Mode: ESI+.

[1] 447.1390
1) 193.0493  5.5 = C10H9O4+
2) 206.0809  21.2 = C11H12NO3+
3) 234.0757  37.5 = C12H12NO4+ (piece *N(C)c1cc2ccc(OC)c(OC)c2oc1=O)
4) 247.0471  4.9
5) 262.0705  100.0 = C13H12NO5+ (piece *C(=O)N(C)c1cc2ccc(OC)c(OC)c2oc1=O)
6) 263.0739  7.6
7) 303.0970  4.7 = C15H15N2O5+
Call: [M+H]+, C21H22N2O9, c12ccc(OC)c(OC)c1oc(=O)c(N(C)C(=O)C1=NOC3C(O)C=CC(O)C3(O)C1)c2, Trichodermamide C [level 2]. Retention time: 3.3 min.

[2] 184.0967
1) 81.0698  10.0 = C6H9+
2) 85.0283  9.3 = C4H5O2+ loss of C5H9NO
3) 121.1010  9.7
4) 125.0595  28.9 = C7H9O2+ loss of C2H5NO
5) 139.0752  36.2 = C8H11O2+ loss of CH3NO
6) 165.0908  7.0
7) 166.0849  8.2
8) 167.0700  20.8 = C9H11O3+ loss of NH3
9) 167.1064  7.6
10) 184.0966  100.0 = C9H14NO3+ (precursor)
Call: Ion C9H14NO3+, likely [M+H]+ of C9H13NO3; structure open. Retention time: 3.2 min.
Chance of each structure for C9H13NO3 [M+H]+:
  3-Aipta, CC(=O)C1=C(O)C(C(C)C)NC1=O, p=0.19
  none of these, p=0.81

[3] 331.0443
1) 216.0414  19.5 = C12H8O4+•
2) 243.0284  8.6 = C13H7O5+ loss of C3H4O3
3) 244.0361  11.9 = C13H8O5+•
4) 259.0597  79.6 = C14H11O5+ loss of C2O3
5) 285.0390  14.6 = C15H9O6+ loss of CH2O2
6) 287.0543  15.6 = C15H11O6+ loss of CO2
7) 288.0266  11.8 = C14H8O7+•
8) 289.0338  9.2 = C14H9O7+ loss of C2H2O
9) 303.0493  40.8 = C15H11O7+ loss of CO
10) 331.0445  100.0 = C16H11O8+ (precursor)
Call: Ion formula C16H11O8+; adduct and structure open. Retention time: 3.2 min.

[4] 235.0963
1) 93.0698  11.0 = C7H9+
2) 121.0646  100.0 = C8H9O+
3) 143.0853  15.4 = C11H11+ loss of C2H4O4
4) 171.0801  19.2 = C12H11O+ loss of CH2O2 + H2O
5) 173.0958  10.9 = C12H13O+ loss of CH2O3
6) 175.0751  15.4 = C11H11O2+ loss of C2H4O2
7) 189.0907  28.1 = C12H13O2+ loss of CH2O2
8) 199.0749  15.2 = C13H11O2+ loss of 2 H2O
9) 217.0854  28.4 = C13H13O3+ loss of H2O
10) 235.0959  27.3 = C13H15O4+ (precursor)
Call: Ion formula C13H15O4+; adduct and structure open. Retention time: 3.2 min.

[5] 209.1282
1) 123.0911  4.8 = C7H11N2+ loss of C4H6O2
2) 125.0231  5.4
3) 125.0595  4.3 = C7H9O2+ loss of C4H8N2
4) 137.1071  12.8 = C8H13N2+ loss of C3H4O2
5) 139.0387  6.3
6) 149.0959  5.3 = C10H13O+ loss of CH4N2O
7) 153.0544  4.4
8) 163.1227  59.7 = C10H15N2+ loss of CH2O2
9) 191.1179  35.4 = C11H15N2O+ loss of H2O
10) 209.1287  100.0 = C11H17N2O2+ (precursor)
Call: Ion formula C11H17N2O2+; adduct and structure open. Retention time: 3.2 min.

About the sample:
Source given for the study: Alternaria
Mass spectrometer: Q Exactive
Method: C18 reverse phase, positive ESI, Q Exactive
Material: fungal culture extract
Time: 3 weeks
Extract: ethyl acetate
Project: Chemical and Genetic Fungal Diversity
